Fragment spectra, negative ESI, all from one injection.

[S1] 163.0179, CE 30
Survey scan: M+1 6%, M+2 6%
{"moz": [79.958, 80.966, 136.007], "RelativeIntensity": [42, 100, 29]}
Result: C4H7N2O3S-; most likely C4H8N2O3S as [M-H]-. No structure assigned. tR 1.3 min.
Assigned peaks: m/z 80.966 HO3S- (C4H6N2 lost) | m/z 136.007 C3H6NO3S- (HCN lost)
Possible structures for C4H8N2O3S [M-H]- (probability): 0.24 2-(cyanomethylamino)ethanesulfonic acid, N#CCNCCS(=O)(=O)O | 0.04 N#CC(N)CCS(=O)(=O)O (in silico) | 0.72 something else

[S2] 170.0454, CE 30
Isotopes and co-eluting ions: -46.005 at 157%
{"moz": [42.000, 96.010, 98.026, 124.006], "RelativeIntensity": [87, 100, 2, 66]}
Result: The ion is C7H8NO4-. tR 0.6 min.
Assigned peaks: m/z 42.000 CNO- | m/z 96.010 C4H2NO2- (C3H6O2 lost)

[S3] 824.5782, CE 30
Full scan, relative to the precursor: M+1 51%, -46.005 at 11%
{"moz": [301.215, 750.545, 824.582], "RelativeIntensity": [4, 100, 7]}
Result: The ion is C46H83NO9P-. Class: Glycerophospholipids. tR 0.7 min.
Assigned peaks: m/z 301.215 C20H29O2- | m/z 824.582 C46H83NO9P- (precursor)

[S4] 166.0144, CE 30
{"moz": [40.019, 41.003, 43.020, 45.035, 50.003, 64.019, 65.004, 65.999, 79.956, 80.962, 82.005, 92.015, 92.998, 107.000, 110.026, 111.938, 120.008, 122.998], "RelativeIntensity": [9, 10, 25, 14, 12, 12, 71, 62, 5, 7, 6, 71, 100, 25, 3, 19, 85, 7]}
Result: The ion is C7H4NO4-. tR 0.6 min.
Assigned peaks: m/z 41.003 C2HO- | m/z 50.003 C3N- | m/z 64.019 C4H2N- | m/z 65.004 C4HO- | m/z 65.999 C3NO-

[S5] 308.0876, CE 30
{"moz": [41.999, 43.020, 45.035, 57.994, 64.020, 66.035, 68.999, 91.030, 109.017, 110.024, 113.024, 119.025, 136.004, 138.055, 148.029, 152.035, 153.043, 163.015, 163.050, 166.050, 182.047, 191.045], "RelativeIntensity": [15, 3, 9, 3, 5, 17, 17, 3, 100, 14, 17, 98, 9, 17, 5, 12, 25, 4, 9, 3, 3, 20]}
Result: C13H14N3O6-; most likely C13H15N3O6 as [M-H]-. No structure assigned. tR 0.5 min.
Assigned peaks: m/z 41.999 CNO- | m/z 45.035 C2H5O- | m/z 64.020 C4H2N- | m/z 66.035 C4H4N- | m/z 68.999 C3HO2- | m/z 110.024 C5H4NO2- | m/z 113.024 C5H5O3- | m/z 138.055 C7H8NO2- | m/z 152.035 C7H6NO3- | m/z 163.050 C8H7N2O2- | m/z 191.045 C9H7N2O3-

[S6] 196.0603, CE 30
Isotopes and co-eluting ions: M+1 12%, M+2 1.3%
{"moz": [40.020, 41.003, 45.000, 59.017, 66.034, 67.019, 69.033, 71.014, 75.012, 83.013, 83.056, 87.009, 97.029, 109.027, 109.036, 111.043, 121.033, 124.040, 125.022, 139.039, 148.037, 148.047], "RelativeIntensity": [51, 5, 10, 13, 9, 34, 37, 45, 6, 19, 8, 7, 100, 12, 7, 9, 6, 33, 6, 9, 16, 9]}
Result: The ion is C9H10NO4-. tR 1.2 min.
Assigned peaks: m/z 40.020 C2H2N- | m/z 41.003 C2HO- | m/z 45.000 CHO2- | m/z 66.034 C4H4N- | m/z 67.019 C4H3O- | m/z 69.033 C4H5O- | m/z 71.014 C3H3O2- | m/z 83.013 C4H3O2- | m/z 87.009 C3H3O3- | m/z 97.029 C5H5O2- (C4H5NO2 lost) | m/z 111.043 C6H7O2- (C3H3NO2 lost) | m/z 124.040 C6H6NO2- (C3H4O2 lost) | m/z 139.039 C7H7O3- (C2H3NO lost)

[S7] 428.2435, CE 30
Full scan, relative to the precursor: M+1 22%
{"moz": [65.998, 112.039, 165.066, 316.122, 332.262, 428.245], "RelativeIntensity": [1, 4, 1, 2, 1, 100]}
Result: The ion is C20H39NNaO5S-. Class: Fatty Acyls. Another ion of the same compound would help confirm this. tR 0.8 min.
Assigned peaks: m/z 316.122 C12H23NNaO5S- | m/z 332.262 C18H38NO2S- (C2HNaO3 lost) | m/z 428.245 C20H39NNaO5S- (precursor)

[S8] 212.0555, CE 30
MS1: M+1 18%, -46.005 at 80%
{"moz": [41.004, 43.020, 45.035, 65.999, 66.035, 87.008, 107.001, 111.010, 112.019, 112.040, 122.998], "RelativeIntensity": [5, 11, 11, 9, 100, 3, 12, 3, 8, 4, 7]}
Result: The ion is C9H10NO5-. tR 0.8 min.
Assigned peaks: m/z 41.004 C2HO- | m/z 43.020 C2H3O- | m/z 45.035 C2H5O- | m/z 65.999 C3NO- | m/z 66.035 C4H4N- | m/z 112.040 C5H6NO2-

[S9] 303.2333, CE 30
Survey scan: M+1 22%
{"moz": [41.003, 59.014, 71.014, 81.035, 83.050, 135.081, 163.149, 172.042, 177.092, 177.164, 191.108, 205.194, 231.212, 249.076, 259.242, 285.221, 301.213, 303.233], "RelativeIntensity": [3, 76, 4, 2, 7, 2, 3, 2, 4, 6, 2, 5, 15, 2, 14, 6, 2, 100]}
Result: The ion is C20H31O2-. Class: Fatty Acyls. May be an in-source fragment. tR 0.6 min.
Assigned peaks: m/z 59.014 C2H3O2- | m/z 71.014 C3H3O2- | m/z 83.050 C5H7O- | m/z 177.092 C11H13O2- | m/z 177.164 C13H21- | m/z 205.194 C15H25- (C5H6O2 lost) | m/z 231.212 C17H27- (C3H4O2 lost) | m/z 259.242 C19H31- (CO2 lost) | m/z 285.221 C20H29O- (H2O lost) | m/z 303.233 C20H31O2- (precursor)

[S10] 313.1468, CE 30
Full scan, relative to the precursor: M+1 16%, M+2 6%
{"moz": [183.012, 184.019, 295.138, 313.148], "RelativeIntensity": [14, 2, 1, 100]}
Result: C16H25O4S-; most likely C16H26O4S as [M-H]-. No structure assigned. Class: Benzene and substituted derivatives. tR 0.6 min.
Assigned peaks: m/z 183.012 C8H7O3S- | m/z 295.138 C16H23O3S- (H2O lost) | m/z 313.148 C16H25O4S- (precursor)

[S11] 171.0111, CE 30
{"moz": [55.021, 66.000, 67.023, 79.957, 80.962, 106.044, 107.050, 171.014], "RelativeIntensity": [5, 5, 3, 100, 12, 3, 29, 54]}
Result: C7H7O3S-; most likely C7H8O3S as [M-H]-. No structure assigned. tR 0.7 min.
Assigned peaks: m/z 55.021 C3H3O- | m/z 107.050 C7H7O- (O2S lost) | m/z 171.014 C7H7O3S- (precursor)
Possible structures for C7H8O3S [M-H]- (probability): 0.21 p-Toluenesulfonic acid, Cc1ccc(S(=O)(=O)O)cc1 | 0.05 2-Methylbenzenesulfonic acid, Cc1ccccc1S(=O)(=O)O | 0.74 something else

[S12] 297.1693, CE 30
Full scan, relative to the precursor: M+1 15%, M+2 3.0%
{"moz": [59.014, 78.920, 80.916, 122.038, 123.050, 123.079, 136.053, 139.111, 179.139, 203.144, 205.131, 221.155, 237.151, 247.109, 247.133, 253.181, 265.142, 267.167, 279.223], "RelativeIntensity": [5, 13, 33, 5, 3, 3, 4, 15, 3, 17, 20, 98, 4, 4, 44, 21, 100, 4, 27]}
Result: C16H25O5-; most likely C16H26O5 as [M-H]-. No structure assigned. tR 1.0 min.
Assigned peaks: m/z 59.014 C2H3O2- | m/z 139.111 C9H15O- | m/z 203.144 C14H19O- (C2H6O4 lost) | m/z 221.155 C14H21O2- (C2H4O3 lost) | m/z 247.133 C15H19O3- (CH6O2 lost) | m/z 253.181 C15H25O3- (CO2 lost) | m/z 265.142 C15H21O4- (CH4O lost)
Possible structures for C16H26O5 [M-H]- (probability): 0.13 9-(2-methoxy-3,4-dimethyl-5-oxofuran-2-yl)nonanoic acid, COC1(CCCCCCCCC(=O)O)OC(=O)C(C)=C1C (in silico) | 0.87 something else

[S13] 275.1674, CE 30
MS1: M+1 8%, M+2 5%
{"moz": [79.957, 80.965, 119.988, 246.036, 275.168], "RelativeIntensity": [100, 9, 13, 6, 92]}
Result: C14H27O3S-; most likely C14H28O3S as [M-H]-. No structure assigned. Class: Organic sulfonic acids and derivatives. tR 0.5 min.
Assigned peaks: m/z 80.965 HO3S- | m/z 275.168 C14H27O3S- (precursor)
Possible structures for C14H28O3S [M-H]- (probability): 0.44 tetradec-1-ene-1-sulfonic acid, CCCCCCCCCCCCC=CS(=O)(=O)O | 0.56 something else

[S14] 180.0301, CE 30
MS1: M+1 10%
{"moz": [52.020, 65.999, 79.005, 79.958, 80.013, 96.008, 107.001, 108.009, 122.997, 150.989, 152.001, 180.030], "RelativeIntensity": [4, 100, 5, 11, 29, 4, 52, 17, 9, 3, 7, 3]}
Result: C8H6NO4-; most likely C8H7NO4 as [M-H]-. No structure assigned. tR 0.6 min.
Assigned peaks: m/z 52.020 C3H2N- | m/z 65.999 C3NO- | m/z 80.013 C4H2NO- | m/z 96.008 C4H2NO2- (C4H4O2 lost) | m/z 180.030 C8H6NO4- (precursor)

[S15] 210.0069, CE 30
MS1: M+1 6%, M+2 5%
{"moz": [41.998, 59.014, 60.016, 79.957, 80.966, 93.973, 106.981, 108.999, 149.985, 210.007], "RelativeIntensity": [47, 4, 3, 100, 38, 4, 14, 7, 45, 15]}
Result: The ion is C5H8NO6S-. Class: Carboxylic acids and derivatives. tR 1.1 min.
Assigned peaks: m/z 41.998 CNO- | m/z 80.966 HO3S- | m/z 106.981 C2H3O3S- | m/z 149.985 C3H4NO4S- (C2H4O2 lost) | m/z 210.007 C5H8NO6S- (precursor)

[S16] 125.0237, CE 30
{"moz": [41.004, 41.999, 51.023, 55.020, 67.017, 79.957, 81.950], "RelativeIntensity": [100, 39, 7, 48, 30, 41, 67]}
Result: The ion is C6H5O3-. tR 1.1 min.
Assigned peaks: m/z 41.004 C2HO- (C4H4O2 lost) | m/z 51.023 C4H3- (C2H2O3 lost) | m/z 55.020 C3H3O- (C3H2O2 lost) | m/z 67.017 C4H3O- (C2H2O2 lost)

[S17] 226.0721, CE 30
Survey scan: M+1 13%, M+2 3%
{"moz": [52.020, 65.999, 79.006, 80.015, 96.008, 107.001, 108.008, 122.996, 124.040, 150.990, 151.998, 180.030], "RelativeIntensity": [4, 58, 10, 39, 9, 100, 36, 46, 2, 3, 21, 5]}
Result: C10H12NO5-; most likely C10H13NO5 as [M-H]-. No structure assigned. Class: Pyrroles. tR 0.6 min.
Assigned peaks: m/z 65.999 C3NO- | m/z 80.015 C4H2NO- | m/z 96.008 C4H2NO2- | m/z 180.030 C8H6NO4- (C2H6O lost)
Possible structures for C10H13NO5 [M-H]- (probability): 0.09 diethyl 3-hydroxy-1H-pyrrole-2,5-dicarboxylate, CCOC(=O)c1cc(O)c(C(=O)OCC)[nH]1 | 0.06 diethyl 3-hydroxy-1H-pyrrole-2,4-dicarboxylate, CCOC(=O)c1c[nH]c(C(=O)OCC)c1O | 0.85 something else

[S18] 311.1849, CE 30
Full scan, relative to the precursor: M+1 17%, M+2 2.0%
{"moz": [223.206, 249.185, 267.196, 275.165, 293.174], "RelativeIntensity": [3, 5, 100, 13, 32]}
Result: C17H27O5-; most likely C17H28O5 as [M-H]-. No structure assigned. tR 1.2 min.
Assigned peaks: m/z 249.185 C16H25O2- (CH2O3 lost) | m/z 267.196 C16H27O3- (CO2 lost) | m/z 275.165 C17H23O3- (2 H2O lost) | m/z 293.174 C17H25O4- (H2O lost)
Possible structures for C17H28O5 [M-H]- (probability): 0.35 11-(2-hydroxy-3,4-dimethyl-5-oxofuran-2-yl)undecanoic acid, CC1=C(C)C(O)(CCCCCCCCCCC(=O)O)OC1=O | 0.65 something else

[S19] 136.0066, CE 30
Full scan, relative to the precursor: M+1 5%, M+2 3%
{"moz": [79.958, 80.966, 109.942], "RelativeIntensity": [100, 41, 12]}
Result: C3H6NO3S-; most likely C3H7NO3S as [M-H]-. No structure assigned. tR 1.3 min.
Assigned peaks: m/z 80.966 HO3S- (C3H5N lost)
Possible structures for C3H7NO3S [M-H]- (probability): 0.21 3-iminopropane-1-sulfonic acid, N=CCCS(=O)(=O)O | 0.14 1-aminocyclopropane-1-sulfonic acid, NC1(S(=O)(=O)O)CC1 | 0.05 1-aminoprop-2-ene-1-sulfonic acid, C=CC(N)S(=O)(=O)O | 0.60 something else

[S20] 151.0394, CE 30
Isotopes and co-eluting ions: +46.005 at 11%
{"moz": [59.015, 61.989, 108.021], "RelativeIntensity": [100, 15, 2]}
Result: The ion is C8H7O3-. tR 1.7 min.
Assigned peaks: m/z 59.015 C2H3O2- (C6H4O lost)

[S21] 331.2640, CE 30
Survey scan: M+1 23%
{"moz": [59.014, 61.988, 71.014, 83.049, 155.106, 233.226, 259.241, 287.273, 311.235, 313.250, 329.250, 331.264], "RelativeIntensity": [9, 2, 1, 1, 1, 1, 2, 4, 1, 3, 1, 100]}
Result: The ion is C22H35O2-. Class: Fatty Acyls. tR 0.6 min.
Assigned peaks: m/z 59.014 C2H3O2- | m/z 71.014 C3H3O2- | m/z 83.049 C5H7O- | m/z 155.106 C9H15O2- | m/z 233.226 C17H29- (C5H6O2 lost) | m/z 259.241 C19H31- (C3H4O2 lost) | m/z 287.273 C21H35- (CO2 lost) | m/z 313.250 C22H33O- (H2O lost) | m/z 331.264 C22H35O2- (precursor)

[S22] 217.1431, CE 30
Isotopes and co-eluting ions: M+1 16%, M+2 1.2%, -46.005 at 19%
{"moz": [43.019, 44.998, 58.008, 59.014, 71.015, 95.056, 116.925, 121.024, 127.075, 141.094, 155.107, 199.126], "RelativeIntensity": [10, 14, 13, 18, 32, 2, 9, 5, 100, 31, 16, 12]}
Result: The ion is C11H21O4-. tR 1.3 min.
Assigned peaks: m/z 43.019 C2H3O- | m/z 44.998 CHO2- | m/z 59.014 C2H3O2- | m/z 71.015 C3H3O2- | m/z 127.075 C7H11O2- (C4H10O2 lost) | m/z 141.094 C8H13O2- (C3H8O2 lost) | m/z 155.107 C9H15O2- (C2H6O2 lost)

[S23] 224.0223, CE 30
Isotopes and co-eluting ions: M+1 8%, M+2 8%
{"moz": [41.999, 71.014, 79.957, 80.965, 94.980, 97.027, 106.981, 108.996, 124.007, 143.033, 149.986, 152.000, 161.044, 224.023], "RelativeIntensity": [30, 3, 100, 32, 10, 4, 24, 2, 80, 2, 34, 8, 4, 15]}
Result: The ion is C6H10NO6S-. Class: Carboxylic acids and derivatives. tR 0.8 min.
Assigned peaks: m/z 41.999 CNO- | m/z 80.965 HO3S- | m/z 94.980 CH3O3S- | m/z 106.981 C2H3O3S- | m/z 124.007 C2H6NO3S- | m/z 149.986 C3H4NO4S- (C3H6O2 lost) | m/z 224.023 C6H10NO6S- (precursor)

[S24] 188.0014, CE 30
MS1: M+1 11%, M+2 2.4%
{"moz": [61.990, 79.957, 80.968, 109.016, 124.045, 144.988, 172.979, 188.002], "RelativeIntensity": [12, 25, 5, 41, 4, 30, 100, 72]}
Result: The ion is C6H6NO4S-. tR 1.2 min.

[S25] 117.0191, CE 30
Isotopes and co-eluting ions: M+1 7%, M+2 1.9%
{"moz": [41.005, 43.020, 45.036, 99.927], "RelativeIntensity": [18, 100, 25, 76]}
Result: C4H5O4-; most likely C4H6O4 as [M-H]-. No structure assigned. tR 1.2 min.
Assigned peaks: m/z 41.005 C2HO- (C2H4O3 lost) | m/z 43.020 C2H3O- (C2H2O3 lost) | m/z 45.036 C2H5O- (C2O3 lost)
Possible structures for C4H6O4 [M-H]- (probability): 0.36 2-ethoxy-2-oxoacetic acid, CCOC(=O)C(=O)O | 0.64 something else

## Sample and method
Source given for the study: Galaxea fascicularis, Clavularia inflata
Instrument: ABI Sciex 6600 TripleTOF
Sample metadata: treatment: heat stress (33 °C); method: HILIC, negative mode; material: whole coral holobiont; time: 72 h; chromatography: HILIC; ACQUITY UPLC BEH Amide (100 x 2.1mm,1.7um)
Data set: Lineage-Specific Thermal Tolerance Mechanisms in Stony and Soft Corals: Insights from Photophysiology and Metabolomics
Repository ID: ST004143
